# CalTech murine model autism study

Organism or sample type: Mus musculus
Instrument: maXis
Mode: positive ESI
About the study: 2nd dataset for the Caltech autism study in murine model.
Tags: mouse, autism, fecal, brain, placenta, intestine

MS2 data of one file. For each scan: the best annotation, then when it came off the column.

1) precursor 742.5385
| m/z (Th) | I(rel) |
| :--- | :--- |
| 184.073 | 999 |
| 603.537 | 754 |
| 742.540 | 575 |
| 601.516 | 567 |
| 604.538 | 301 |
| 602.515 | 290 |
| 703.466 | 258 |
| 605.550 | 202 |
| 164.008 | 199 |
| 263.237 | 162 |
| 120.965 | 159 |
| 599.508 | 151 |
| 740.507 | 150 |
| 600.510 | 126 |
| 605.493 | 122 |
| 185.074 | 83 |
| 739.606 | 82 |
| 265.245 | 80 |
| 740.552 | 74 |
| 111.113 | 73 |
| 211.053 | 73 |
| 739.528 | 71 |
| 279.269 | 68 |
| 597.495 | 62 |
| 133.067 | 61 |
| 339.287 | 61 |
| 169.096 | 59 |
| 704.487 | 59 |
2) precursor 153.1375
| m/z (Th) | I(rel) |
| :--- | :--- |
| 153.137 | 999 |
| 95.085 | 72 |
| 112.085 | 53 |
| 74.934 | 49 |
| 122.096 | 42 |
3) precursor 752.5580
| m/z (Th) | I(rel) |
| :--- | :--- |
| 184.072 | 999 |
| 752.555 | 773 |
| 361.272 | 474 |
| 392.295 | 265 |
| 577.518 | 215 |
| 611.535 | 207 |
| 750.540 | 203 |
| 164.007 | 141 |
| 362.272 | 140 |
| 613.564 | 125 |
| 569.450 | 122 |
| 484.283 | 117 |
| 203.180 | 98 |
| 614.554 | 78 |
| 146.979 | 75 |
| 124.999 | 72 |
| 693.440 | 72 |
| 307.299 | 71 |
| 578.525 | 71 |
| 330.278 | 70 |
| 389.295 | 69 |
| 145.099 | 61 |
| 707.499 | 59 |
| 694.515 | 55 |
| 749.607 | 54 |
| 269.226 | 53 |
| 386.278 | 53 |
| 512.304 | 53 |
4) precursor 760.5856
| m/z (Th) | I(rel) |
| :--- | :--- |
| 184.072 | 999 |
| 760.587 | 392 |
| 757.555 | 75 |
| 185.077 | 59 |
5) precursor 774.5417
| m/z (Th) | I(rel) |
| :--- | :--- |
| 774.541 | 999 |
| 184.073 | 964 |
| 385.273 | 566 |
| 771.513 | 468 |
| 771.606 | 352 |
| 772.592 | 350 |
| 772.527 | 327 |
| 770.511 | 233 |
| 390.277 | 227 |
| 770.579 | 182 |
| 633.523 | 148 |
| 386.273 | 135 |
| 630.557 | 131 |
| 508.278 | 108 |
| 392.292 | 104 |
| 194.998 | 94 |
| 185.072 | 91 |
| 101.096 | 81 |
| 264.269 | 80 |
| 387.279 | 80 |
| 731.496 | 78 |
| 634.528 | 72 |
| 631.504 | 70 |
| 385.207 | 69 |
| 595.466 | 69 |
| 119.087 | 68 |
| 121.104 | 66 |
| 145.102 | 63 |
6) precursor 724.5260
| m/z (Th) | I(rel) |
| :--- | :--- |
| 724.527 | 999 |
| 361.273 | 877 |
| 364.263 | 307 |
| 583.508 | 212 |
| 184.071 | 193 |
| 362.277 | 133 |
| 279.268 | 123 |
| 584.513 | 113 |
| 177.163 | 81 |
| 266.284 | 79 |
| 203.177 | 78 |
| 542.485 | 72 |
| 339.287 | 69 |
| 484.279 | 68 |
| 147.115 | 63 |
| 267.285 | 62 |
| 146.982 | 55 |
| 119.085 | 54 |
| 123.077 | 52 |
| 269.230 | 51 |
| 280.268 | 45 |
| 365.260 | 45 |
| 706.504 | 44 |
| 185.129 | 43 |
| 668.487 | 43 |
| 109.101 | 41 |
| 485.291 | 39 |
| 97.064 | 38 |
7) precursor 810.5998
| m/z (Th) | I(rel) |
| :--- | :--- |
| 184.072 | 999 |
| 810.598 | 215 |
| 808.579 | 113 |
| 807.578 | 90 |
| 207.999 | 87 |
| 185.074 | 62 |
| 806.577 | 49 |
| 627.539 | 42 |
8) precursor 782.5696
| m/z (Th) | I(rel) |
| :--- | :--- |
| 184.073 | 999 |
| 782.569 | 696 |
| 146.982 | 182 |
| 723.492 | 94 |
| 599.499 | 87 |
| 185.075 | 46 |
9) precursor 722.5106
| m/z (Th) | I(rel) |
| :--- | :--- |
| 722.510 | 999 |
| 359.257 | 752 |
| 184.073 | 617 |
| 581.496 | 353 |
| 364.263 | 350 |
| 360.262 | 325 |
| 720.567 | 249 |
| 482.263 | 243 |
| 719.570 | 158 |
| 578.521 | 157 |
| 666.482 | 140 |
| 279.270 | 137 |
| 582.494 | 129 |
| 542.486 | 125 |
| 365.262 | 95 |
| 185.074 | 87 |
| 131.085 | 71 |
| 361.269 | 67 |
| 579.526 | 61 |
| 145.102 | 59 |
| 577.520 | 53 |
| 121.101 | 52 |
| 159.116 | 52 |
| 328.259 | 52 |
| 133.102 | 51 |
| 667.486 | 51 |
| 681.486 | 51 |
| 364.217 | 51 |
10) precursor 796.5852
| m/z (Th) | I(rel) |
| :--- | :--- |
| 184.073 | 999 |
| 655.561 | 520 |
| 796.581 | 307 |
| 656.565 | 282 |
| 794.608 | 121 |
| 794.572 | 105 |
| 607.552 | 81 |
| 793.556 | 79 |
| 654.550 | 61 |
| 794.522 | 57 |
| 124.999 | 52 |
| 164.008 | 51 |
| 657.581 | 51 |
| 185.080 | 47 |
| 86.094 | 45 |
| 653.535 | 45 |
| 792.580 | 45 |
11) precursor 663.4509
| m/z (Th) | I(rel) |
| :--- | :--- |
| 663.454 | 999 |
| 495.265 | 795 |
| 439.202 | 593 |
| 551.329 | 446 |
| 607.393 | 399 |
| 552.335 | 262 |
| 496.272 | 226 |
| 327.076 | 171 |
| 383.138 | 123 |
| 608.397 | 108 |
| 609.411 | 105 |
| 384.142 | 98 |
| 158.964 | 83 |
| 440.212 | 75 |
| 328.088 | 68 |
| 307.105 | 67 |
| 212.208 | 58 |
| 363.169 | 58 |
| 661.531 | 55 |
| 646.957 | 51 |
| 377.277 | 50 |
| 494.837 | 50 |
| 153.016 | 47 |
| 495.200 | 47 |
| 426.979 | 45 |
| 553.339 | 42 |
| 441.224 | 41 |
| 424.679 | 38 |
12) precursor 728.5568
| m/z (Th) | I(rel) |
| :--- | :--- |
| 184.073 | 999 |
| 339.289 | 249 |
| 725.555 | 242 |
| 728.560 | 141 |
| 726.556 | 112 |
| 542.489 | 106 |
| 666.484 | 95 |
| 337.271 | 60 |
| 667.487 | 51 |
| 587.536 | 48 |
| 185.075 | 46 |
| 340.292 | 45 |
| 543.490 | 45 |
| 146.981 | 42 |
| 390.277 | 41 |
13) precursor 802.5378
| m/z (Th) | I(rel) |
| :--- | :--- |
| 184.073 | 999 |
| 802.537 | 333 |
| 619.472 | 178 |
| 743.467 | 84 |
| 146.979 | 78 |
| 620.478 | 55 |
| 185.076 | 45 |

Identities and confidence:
1 (742.5385): The ion is C41H77NO8P+. Likely class: Glycerophospholipids. Estimated probability 0.99. Retention time: 12.0 min.
Peak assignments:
  742.540 C41H77NO8P+ (precursor)
  605.550 C39H73O4+ (loss of C2H4NO4P)
  603.537 C39H71O4+ (loss of C2H6NO4P)
  602.515 C38H68NO4+ (loss of C3H9O4P)
  601.516 C39H69O4+ (loss of C2H8NO4P)
  600.510 C35H71NO4P+ (loss of C6H6O4)
  339.287 C21H39O3+
  279.269 C19H35O+
  263.237 C18H31O+
  184.073 C5H15NO4P+
2 (153.1375): The ion is C9H17N2+. Retention time: 13.3 min.
Peak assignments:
  153.137 C9H17N2+ (precursor)
  122.096 C8H12N+ (loss of CH5N)
  95.085 C7H11+ (loss of C2H6N2)
3 (752.5580): The ion is C43H79NO7P+. Likely class: Glycerophospholipids. Estimated probability 0.98. Retention time: 10.9 min.
Peak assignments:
  752.555 C43H79NO7P+ (precursor)
  707.499 C41H72O7P+ (loss of C2H7N)
  694.515 C40H73NO6P+ (loss of C3H6O)
  611.535 C41H71O3+ (loss of C2H8NO4P)
  577.518 C37H69O4+ (loss of C6H10NO3P)
  569.450 C30H66O7P+ (loss of C13H13N)
  484.283 C25H43NO6P+
  392.295 C27H38NO+
  386.278 C21H41NO3P+
  361.272 C23H37O3+
  330.278 C22H36NO+
  307.299 C21H39O+
  269.226 C20H29+
  203.180 C15H23+
  184.072 C5H15NO4P+
  124.999 C2H6O4P+
4 (760.5856): Ion C42H83NO8P+, likely [M+H]+ of C42H82NO8P; structure open. Likely class: Glycerophospholipids. Retention time: 14.6 min.
Peak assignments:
  760.587 C42H83NO8P+ (precursor)
  184.072 C5H15NO4P+
5 (774.5417): Ion formula probably C45H77NO7P+. Likely class: Glycerophospholipids. Estimated probability 0.83. Retention time: 11.6 min.
Peak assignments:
  774.541 C45H77NO7P+ (precursor)
  731.496 C43H72O7P+ (loss of C2H5N)
  633.523 C43H69O3+ (loss of C2H8NO4P)
  630.557 C44H72NO+ (loss of CH5O6P)
  508.278 C27H43NO6P+
  264.269 C18H34N+
  184.073 C5H15NO4P+
  145.102 C11H13+
  101.096 C6H13O+
6 (724.5260): The ion is C41H75NO7P+. Estimated probability 1.00. Retention time: 12.0 min.
Peak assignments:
  724.527 C41H75NO7P+ (precursor)
  584.513 C35H71NO3P+ (loss of C6H4O4)
  583.508 C39H67O3+ (loss of C2H8NO4P)
  484.279 C25H43NO6P+
  361.273 C23H37O3+
  339.287 C21H39O3+
  279.268 C19H35O+
  266.284 C18H36N+
  177.163 C13H21+
  119.085 C9H11+
  109.101 C8H13+
  97.064 C6H9O+
7 (810.5998): Ion C46H85NO8P+, likely [M+H]+ of C46H84NO8P; structure open. Likely class: Glycerophospholipids. Retention time: 12.3 min.
Peak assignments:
  810.598 C46H85NO8P+ (precursor)
  207.999 C5H7NO6P+
  184.072 C5H15NO4P+
8 (782.5696): C42H82NO8P, [M+Na]+: PC 34:1 or an isomer (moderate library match). Class: phosphatidylcholine. Retention time: 14.6 min.
Peak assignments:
  782.569 C42H82NNaO8P+ (precursor)
  723.492 C39H73NaO8P+ (loss of C3H9N)
  146.982 C2H5NaO4P+
9 (722.5106): The ion is C41H73NO7P+. Likely class: Glycerophospholipids. Estimated probability 1.00. Retention time: 11.0 min.
Peak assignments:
  722.510 C41H73NO7P+ (precursor)
  681.486 C39H70O7P+ (loss of C2H3N)
  666.482 C38H69NO6P+ (loss of C3H4O)
  581.496 C39H65O3+ (loss of C2H8NO4P)
  577.520 C37H69O4+ (loss of C4H4NO3P)
  482.263 C25H41NO6P+
  359.257 C23H35O3+
  279.270 C19H35O+
  184.073 C5H15NO4P+
  159.116 C12H15+
  145.102 C11H13+
  133.102 C10H13+
  131.085 C10H11+
  121.101 C9H13+
10 (796.5852): The ion is C45H83NO8P+. Likely class: Glycerophospholipids. Estimated probability 0.98. Retention time: 11.4 min.
Peak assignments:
  796.581 C45H83NO8P+ (precursor)
  657.581 C43H77O4+ (loss of C2H6NO4P)
  655.561 C43H75O4+ (loss of C2H8NO4P)
  185.080 C9H13O4+
  184.073 C5H15NO4P+
  124.999 C2H6O4P+
11 (663.4509): Level 3: C42H63O4P | [M+H]+ | Tris(2,4-di-tert-butylphenyl)phosphate or isomer | CC(C)(C)c1ccc(OP(=O)(Oc2ccc(C(C)(C)C)cc2C(C)(C)C)Oc2ccc(C(C)(C)C)cc2C(C)(C)C)c(C(C)(C)C)c1. Class: Organic acids and derivatives > Organic phosphoric acids and derivatives. Retention time: 13.2 min.
Peak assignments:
  663.454 C42H64O4P+ (precursor)
  607.393 C38H56O4P+ (loss of C4H8)
  551.329 C34H48O4P+ (loss of C8H16)
  495.265 C30H40O4P+ (loss of C12H24)
  439.202 C26H32O4P+
  383.138 C22H24O4P+
  327.076 C18H16O4P+
12 (728.5568): The ion is C41H79NO7P+. Likely class: Glycerophospholipids. Estimated probability 0.94. Retention time: 11.0 min.
Peak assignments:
  666.484 C38H69NO6P+ (loss of C3H10O)
  587.536 C39H71O3+ (loss of C2H8NO4P)
  339.289 C21H39O3+
  337.271 C21H37O3+
  184.073 C5H15NO4P+
13 (802.5378): The ion is C44H78NNaO8P+. Likely class: Glycerophospholipids. Estimated probability 0.94. Retention time: 11.1 min.
